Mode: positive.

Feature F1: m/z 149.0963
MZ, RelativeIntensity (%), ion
149.096, 100, C10H13O+ (precursor)
93.070, 30, C7H9+
107.086, 19, C8H11+
79.054, 15, C6H7+
105.070, 8, C8H9+
121.028, 7, 
55.018, 7, C3H3O+
131.085, 6, C10H11+
121.101, 5, C9H13+
125.962, 5, 
105.963, 5, 
130.966, 5, 
90.903, 4, 
105.034, 4, C7H5O+
The ion is C10H13O+. tR 154 s.
Ranked candidates for C10H14O2 [M+H-H2O]+: 4-cyclohexa-1,5-dien-1-ylbutanoic acid, O=C(O)CCCC1=CCCC=C1 0.04; other 0.96

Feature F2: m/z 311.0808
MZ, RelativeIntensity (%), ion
311.080, 100, C12H15N4O4S+ (precursor)
156.077, 94, C6H10N3O2+
156.011, 73, C6H6NO2S+
108.044, 44, C6H6NO+
245.103, 18, C12H13N4O2+
218.023, 12, C6H8N3O4S+
68.050, 7, 
155.069, 6, 
92.049, 5, C6H6N+
154.061, 4, C6H8N3O2+
236.033, 4, 
173.058, 3, 
230.080, 3, 
127.050, 3, C5H7N2O2+
Putatively Sulfadimethoxine (C12H14N4O4S, [M+H]+): COc1cc(NS(=O)(=O)c2ccc(N)cc2)nc(OC)n1 Alternative with the same formula: Sulfadoxine (COc1ncnc(NS(=O)(=O)c2ccc(N)cc2)c1OC). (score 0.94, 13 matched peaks). tR 218 s.

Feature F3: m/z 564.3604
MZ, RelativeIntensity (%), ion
89.060, 100, C4H9O2+
133.086, 51, C6H13O3+
177.112, 13, C8H17O4+
87.044, 10, C4H7O2+
91.913, 3, 
131.071, 2, C6H11O3+
Level 3: C24H50O13 | [M+NH4]+ | dodecaethylene glycol or isomer | OCCOCCOCCOCCOCCOCCOCCOCCOCCOCCOCCOCCO. (Organooxygen compounds). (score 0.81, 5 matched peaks). tR 178 s.

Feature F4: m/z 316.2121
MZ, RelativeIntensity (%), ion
102.091, 100, C5H12NO+
316.212, 36, C16H30NO5+ (precursor)
123.117, 20, C9H15+
62.061, 7, C2H8NO+
81.070, 6, C6H9+
103.094, 3, 
115.039, 2, 
Ion C16H30NO5+, likely [M+H]+ of C16H29NO5; structure open. Class: Fatty Acyls. tR 124 s.
Ranked candidates for C16H29NO5 [M+H]+: COC(=O)CCC(=O)OCCN1C(C)(C)CC(O)CC1(C)C 0.11; CC1(C)CC(OC(=O)CCCC(=O)O)CC(C)(C)N1CCO (in silico) 0.03; COC(=O)CCC(=O)OC1CC(C)(C)N(CCO)C(C)(C)C1 (in silico) 0.03; other 0.83

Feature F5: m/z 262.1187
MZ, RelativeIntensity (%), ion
262.119, 100, C13H16N3O3+ (precursor)
216.113, 79, C12H14N3O+
120.081, 58, C8H10N+
173.107, 20, C11H13N2+
87.056, 14, C3H7N2O+
103.054, 11, C8H7+
91.054, 9, C7H7+
219.114, 8, C12H15N2O2+
113.058, 4, 
131.049, 4, C9H7O+
175.123, 3, C11H15N2+
114.067, 3, C4H8N3O+
97.040, 3, 
99.077, 2, 
Ion C13H16N3O3+, likely [M+H]+ of C13H15N3O3; structure open. Class: Carboxylic acids and derivatives. tR 129 s.

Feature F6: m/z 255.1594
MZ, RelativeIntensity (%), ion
195.138, 100, C12H19O2+
109.101, 21, C8H13+
149.133, 16, C11H17+
139.075, 14, C8H11O2+
151.148, 13, C11H19+
57.070, 12, C4H9+
167.143, 10, C11H19O+
137.096, 9, C9H13O+
125.096, 7, C8H13O+
255.159, 6, C14H23O4+ (precursor)
95.086, 6, C7H11+
191.143, 4, 
135.080, 4, 
111.080, 4, 
Ion C14H23O4+, likely [M+H]+ of C14H22O4; structure open. tR 286 s.

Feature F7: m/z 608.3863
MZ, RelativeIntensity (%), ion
89.060, 100, C4H9O2+
133.086, 56, C6H13O3+
177.112, 15, C8H17O4+
87.044, 10, C4H7O2+
131.070, 5, C6H11O3+
406.742, 3, 
547.132, 2, 
91.914, 2, 
175.099, 2, 
Best structure, with high confidence: HO-PEG13-OH, OCCOCCOCCOCCOCCOCCOCCOCCOCCOCCOCCOCCOCCO (C26H54O14, [M+NH4]+). Class: Organooxygen compounds. tR 182 s.
Ranked candidates for C26H54O14 [M+NH4]+: HO-PEG13-OH, OCCOCCOCCOCCOCCOCCOCCOCCOCCOCCOCCOCCOCCO 0.97; other 0.03

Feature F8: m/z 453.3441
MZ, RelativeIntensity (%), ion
453.344, 100, C24H45N4O4+ (precursor)
100.112, 56, C6H14N+
209.165, 38, C12H21N2O+
210.150, 37, C12H20NO2+
435.332, 32, C24H43N4O3+
226.191, 14, C12H24N3O+
182.154, 14, C11H20NO+
326.281, 13, C18H36N3O2+
336.226, 9, 
436.337, 4, 
83.086, 4, C6H11+
128.070, 3, C6H10NO2+
252.724, 3, 
368.191, 3, 
The ion is C24H45N4O4+. Class: Lactams. tR 182 s.

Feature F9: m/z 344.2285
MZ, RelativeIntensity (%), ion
89.060, 100, C4H9O2+
133.086, 58, C6H13O3+
177.112, 12, C8H17O4+
327.200, 10, 
183.939, 6, 
91.912, 6, 
Best structure, with high confidence: heptaethylene glycol, OCCOCCOCCOCCOCCOCCOCCO (C14H30O8, [M+NH4]+). Class: Organooxygen compounds. tR 135 s.
Ranked candidates for C14H30O8 [M+NH4]+: heptaethylene glycol, OCCOCCOCCOCCOCCOCCOCCO 0.95; other 0.05

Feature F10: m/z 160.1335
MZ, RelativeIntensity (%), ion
114.128, 100, C7H16N+
132.065, 39, 
86.060, 27, C4H8NO+
131.975, 11, 
160.133, 11, C8H18NO2+ (precursor)
56.003, 6, 
The ion is C8H18NO2+. Class: Carboxylic acids and derivatives. tR 122 s.

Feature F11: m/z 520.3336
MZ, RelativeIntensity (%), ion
89.060, 100, C4H9O2+
133.086, 63, C6H13O3+
177.113, 11, C8H17O4+
87.044, 6, C4H7O2+
361.674, 4, 
320.859, 3, 
313.237, 3, 
271.165, 3, 
88.101, 2, 
75.972, 2, 
Best structure, with high confidence: undecaethylene glycol, OCCOCCOCCOCCOCCOCCOCCOCCOCCOCCOCCO (C22H46O12, [M+NH4]+). Class: Organooxygen compounds. tR 172 s.
Ranked candidates for C22H46O12 [M+NH4]+: undecaethylene glycol, OCCOCCOCCOCCOCCOCCOCCOCCOCCOCCOCCO 0.95; other 0.05

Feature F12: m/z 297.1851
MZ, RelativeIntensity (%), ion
297.184, 100, C20H25O2+ (precursor)
145.101, 54, C11H13+
251.179, 26, C19H23+
236.156, 15, C18H20+•
282.160, 10, C19H22O2+•
232.928, 9, 
195.118, 8, C15H15+
269.914, 8, 
250.937, 7, 
103.031, 7, 
92.943, 6, 
131.086, 6, C10H11+
60.081, 5, 
The ion is C20H25O2+. tR 263 s.

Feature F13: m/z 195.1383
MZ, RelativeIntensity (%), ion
109.101, 100, C8H13+
57.070, 71, C4H9+
111.081, 58, C7H11O+
167.143, 49, C11H19O+
149.133, 49, C11H17+
95.086, 42, C7H11+
125.096, 32, C8H13O+
139.075, 29, C8H11O2+
113.964, 25, 
195.138, 24, C12H19O2+ (precursor)
151.149, 17, C11H19+
107.086, 17, C8H11+
135.044, 17, 
131.974, 13, 
The ion is C12H19O2+. tR 287 s.

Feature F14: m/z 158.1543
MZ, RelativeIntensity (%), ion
158.154, 100, C9H20NO+ (precursor)
102.091, 30, C5H12NO+
88.076, 14, C4H10NO+
57.070, 9, C4H9+
74.060, 5, C3H8NO+
71.086, 2, C5H11+
96.889, 2, 
116.107, 1, C6H14NO+
60.988, 1, 
120.047, 1, 
75.923, 1, 
Ion C9H20NO+, likely [M+H]+ of C9H19NO; structure open. tR 274 s.

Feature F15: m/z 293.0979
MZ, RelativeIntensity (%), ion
160.061, 100, C6H10NO4+
132.066, 68, C5H10NO3+
293.097, 12, C10H17N2O8+ (precursor)
88.039, 9, C3H6NO2+
114.055, 9, C5H8NO2+
86.060, 8, C4H8NO+
102.055, 3, C4H8NO2+
74.060, 3, C3H8NO+
161.064, 3, 
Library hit: EDTA; C10H16N2O8; [M+H]+; C(C(=O)O)N(CCN(CC(=O)O)CC(=O)O)CC(=O)O. (Organic acids and derivatives > Carboxylic acids and derivatives). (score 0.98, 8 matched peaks). tR 105 s.

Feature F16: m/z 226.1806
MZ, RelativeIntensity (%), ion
226.180, 100, C13H24NO2+ (precursor)
180.175, 90, C12H22N+
163.148, 40, C12H19+
81.070, 32, C6H9+
83.086, 27, C6H11+
95.086, 27, C7H11+
107.086, 22, C8H11+
121.101, 20, C9H13+
97.101, 19, C7H13+
93.070, 14, C7H9+
69.070, 14, C5H9+
173.133, 13, 
181.159, 12, C12H21O+
208.170, 12, 
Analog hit: FA 13:1;O2 | [M+H-H2O]+ | delta -0.9840 | +HN -O. 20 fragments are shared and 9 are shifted. That gives C13H24NO2+. Probably O replaced by NH (such as acid to amide); the site is not known. Treat the relationship as a lead only. tR 258 s.

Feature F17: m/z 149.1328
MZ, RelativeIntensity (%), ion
149.133, 100, C11H17+ (precursor)
107.085, 46, C8H11+
93.070, 41, C7H9+
121.029, 35, 
81.070, 26, C6H9+
121.101, 26, C9H13+
79.054, 10, C6H7+
64.915, 5, 
65.068, 4, 
65.039, 4, C5H5+
67.054, 4, C5H7+
The ion is C11H17+. tR 272 s.

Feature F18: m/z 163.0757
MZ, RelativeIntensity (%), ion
105.034, 100, C7H5O+
163.075, 25, C10H11O2+ (precursor)
113.964, 5, 
140.029, 4, 
107.086, 3, 
135.117, 3, 
131.974, 3, 
86.053, 2, 
100.037, 2, 
The ion is C10H11O2+. tR 255 s.
Ranked candidates: 3-hydroxypropyl benzoate, O=C(OCCCO)c1ccccc1 as [M+H-H2O]+ 0.05; Benzoylacetone, CC(=O)CC(=O)c1ccccc1 as [M+H]+ 0.05; Allyl benzoate, C=CCOC(=O)c1ccccc1 as [M+H]+ 0.04; other 0.86

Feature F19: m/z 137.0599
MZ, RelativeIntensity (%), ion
109.065, 100, C7H9O+
81.070, 41, C6H9+
137.060, 16, C8H9O2+ (precursor)
79.054, 10, C6H7+
91.054, 10, C7H7+
119.050, 3, 
67.055, 3, 
110.068, 3, 
66.034, 2, 
67.096, 2, 
The ion is C8H9O2+. tR 165 s.

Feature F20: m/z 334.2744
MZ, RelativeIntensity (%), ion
334.272, 100, C21H36NO2+ (precursor)
316.263, 36, C21H34NO+
235.771, 2, 
64.092, 2, 
The ion is C21H36NO2+. tR 309 s.
Ranked candidates for C21H35NO2 [M+H]+: Preubetain H, CC(O)CCCCCCCC1CC(O)C(Cc2ccccc2)N1C 0.08; CC(O)C1CCC2C3CCC4N(C)C(=O)CCC4(C)C3CCC12C 0.05; Preubetain I, CCC(O)CCCCCCC1CC(O)C(Cc2ccccc2)N1C 0.04; other 0.83

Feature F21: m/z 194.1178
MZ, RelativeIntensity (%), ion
194.118, 100, C11H16NO2+ (precursor)
135.044, 56, C8H7O2+
58.066, 16, C3H8N+
138.066, 3, 
176.107, 2, C11H14NO+
158.945, 2, 
188.924, 2, 
138.077, 1, 
82.074, 1, 
Ion C11H16NO2+, likely [M+H]+ of C11H15NO2; structure open. tR 69 s.
Ranked candidates for C11H15NO2 [M+H]+: 3-[[ethyl(methyl)amino]methyl]benzoic acid, CCN(C)Cc1cccc(C(=O)O)c1 0.05; 1,3-Benzodioxolylbutanamine, CCC(N)Cc1ccc2c(c1)OCO2 0.04; CNC(C)Cc1cccc(C(=O)O)c1 (in silico) 0.03; other 0.88

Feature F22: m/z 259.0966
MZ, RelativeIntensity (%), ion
149.060, 100, C9H9O2+
121.065, 59, C8H9O+
165.055, 21, C9H9O3+
137.060, 13, C8H9O2+
213.091, 8, C14H13O2+
259.096, 7, C15H15O4+ (precursor)
119.049, 5, C8H7O+
241.086, 4, 
150.063, 4, 
122.068, 2, 
93.070, 2, 
The ion is C15H15O4+. Class: Stilbenes. tR 218 s.

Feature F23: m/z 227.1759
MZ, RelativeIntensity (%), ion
100.112, 100, C6H14N+
227.176, 38, C12H23N2O2+ (precursor)
209.165, 29, C12H21N2O+
83.086, 3, 
55.055, 3, 
The ion is C12H23N2O2+. tR 73 s.

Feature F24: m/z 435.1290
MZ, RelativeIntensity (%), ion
149.060, 100, C9H9O2+
259.097, 54, C15H15O4+
121.065, 30, C8H9O+
165.055, 22, C9H9O3+
137.060, 6, C8H9O2+
213.091, 5, C14H13O2+
150.063, 4, 
241.087, 3, 
260.101, 3, 
The ion is C21H23O10+. tR 218 s.

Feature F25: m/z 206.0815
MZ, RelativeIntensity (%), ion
188.071, 100, C11H10NO2+
206.082, 93, C11H12NO3+ (precursor)
160.076, 80, C10H10NO+
118.065, 59, C8H8N+
130.065, 40, C9H8N+ indolylmethyl (quinolinium)
170.060, 38, C11H8NO+
146.061, 28, C9H8NO+
132.081, 13, C9H10N+
144.081, 10, C10H10N+
131.073, 5, 
171.064, 3, 
189.074, 3, 
[M+H]+ of Indolelactic acid (C11H11NO3); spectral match. O=C(O)C(O)Cc1c[nH]c2ccccc12. Belongs to Organoheterocyclic compounds > Indoles and derivatives. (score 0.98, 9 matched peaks). tR 170 s.

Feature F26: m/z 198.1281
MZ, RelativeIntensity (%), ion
198.128, 100, C14H16N+ (precursor)
91.054, 20, C7H7+
182.096, 10, C13H12N+
74.097, 7, 
62.919, 4, 
111.119, 4, 
The ion is C14H16N+. tR 251 s.

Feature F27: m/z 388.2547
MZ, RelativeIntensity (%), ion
89.060, 100, C4H9O2+
133.086, 60, C6H13O3+
371.228, 17, C16H35O9+
177.112, 17, C8H17O4+
87.044, 5, C4H7O2+
Best structure, with high confidence: Octaethylene glycol, OCCOCCOCCOCCOCCOCCOCCOCCO (C16H34O9, [M+NH4]+). Class: Organooxygen compounds. tR 148 s.
Ranked candidates for C16H34O9 [M+NH4]+: Octaethylene glycol, OCCOCCOCCOCCOCCOCCOCCOCCO 0.90; other 0.10

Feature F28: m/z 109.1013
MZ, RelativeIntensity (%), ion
67.055, 100, C5H7+
109.101, 90, C8H13+ (precursor)
87.004, 62, 
81.070, 55, C6H9+
72.937, 24, 
90.948, 19, 
79.055, 16, C6H7+
96.010, 5, 
105.003, 5, 
59.903, 4, 
The ion is C8H13+. tR 162 s.

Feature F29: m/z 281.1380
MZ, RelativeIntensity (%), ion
135.080, 100, C9H11O+
107.085, 49, C8H11+
69.034, 40, C4H5O+
57.034, 25, C3H5O+
83.049, 20, C5H7O+
85.029, 18, C4H5O2+
111.044, 17, C6H7O2+
61.029, 17, C2H5O2+
91.039, 8, C3H7O3+
119.085, 7, C9H11+
129.055, 7, C6H9O3+
147.065, 5, C6H11O4+
55.055, 4, C4H7+
81.070, 4, C6H9+
The ion is C15H21O5+. tR 333 s.
Ranked candidates for C15H22O6 [M+H-H2O]+: Cc1ccc(C2OC(CO)C(O)C(C(O)CO)O2)cc1C 0.27; Cc1ccc(C2OCC(O)C(C(O)C(O)CO)O2)cc1C 0.09; Cc1ccc(C2OCC(O)C(C(O)C(O)CO)O2)c(C)c1 0.07; other 0.57

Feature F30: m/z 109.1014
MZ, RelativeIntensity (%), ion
67.055, 100, C5H7+
109.101, 91, C8H13+ (precursor)
81.070, 34, C6H9+
87.004, 15, 
79.054, 6, C6H7+
55.055, 5, C4H7+
72.937, 4, 
107.086, 4, 
The ion is C8H13+. tR 192 s.

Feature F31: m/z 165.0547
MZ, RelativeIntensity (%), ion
137.060, 100, C8H9O2+
165.055, 53, C9H9O3+ (precursor)
119.049, 31, C8H7O+
142.967, 14, 
124.087, 7, 
109.065, 6, C7H9O+
148.086, 6, 
107.061, 6, 
123.081, 5, 
73.042, 4, 
81.070, 4, 
66.069, 3, 
The ion is C9H9O3+. tR 219 s.

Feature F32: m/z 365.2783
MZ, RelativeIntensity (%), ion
365.278, 100, C19H38N2NaO3+ (precursor)
307.272, 71, C17H36N2NaO+
126.053, 57, C4H9NNaO2+
262.214, 45, C15H29NNaO+
240.232, 41, C15H30NO+
69.045, 5, C3H5N2+
308.273, 3, 
236.009, 3, 
260.779, 2, 
104.015, 2, 
180.201, 2, 
[M+Na]+ of C19H38N2O3: Lauramidopropyl betaine, CCCCCCCCCCCC(=O)NCCC[N+](C)(C)CC(=O)[O-], or an isomer much like it. Class: Carboxylic acids and derivatives. tR 293 s.
Ranked candidates for C19H38N2O3 [M+Na]+: Lauramidopropyl betaine, CCCCCCCCCCCC(=O)NCCC[N+](C)(C)CC(=O)[O-] 0.94; other 0.06

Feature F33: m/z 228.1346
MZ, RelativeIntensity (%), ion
182.129, 100, C9H16N3O+
228.135, 73, C10H18N3O3+ (precursor)
100.112, 45, C6H14N+
114.066, 31, C4H8N3O+
87.055, 11, C3H7N2O+
69.070, 10, C5H9+
139.123, 10, C8H15N2+
101.116, 6, 
113.058, 5, 
111.999, 5, 
141.137, 5, 
Ion C10H18N3O3+, likely [M+H]+ of C10H17N3O3; structure open. Class: Carboxylic acids and derivatives. tR 83 s.

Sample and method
Organism or sample type: Mus musculus
Acquired on: Q Exactive
Study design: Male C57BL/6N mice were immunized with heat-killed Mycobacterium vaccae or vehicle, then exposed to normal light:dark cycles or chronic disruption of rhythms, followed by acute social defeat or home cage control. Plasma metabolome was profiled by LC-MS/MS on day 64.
Sample: material: blood plasma; method: C18 reverse phase, positive mode, Q Exactive; social defeat: yes; treatment: heat-killed Mycobacterium vaccae immunization; latitude and longitude as deposited: 40.10 N, 107.25 W; strain: C57BL/6N; time: day 64; setting: normal light:dark cycle
Dataset: ONR Primary - plasma
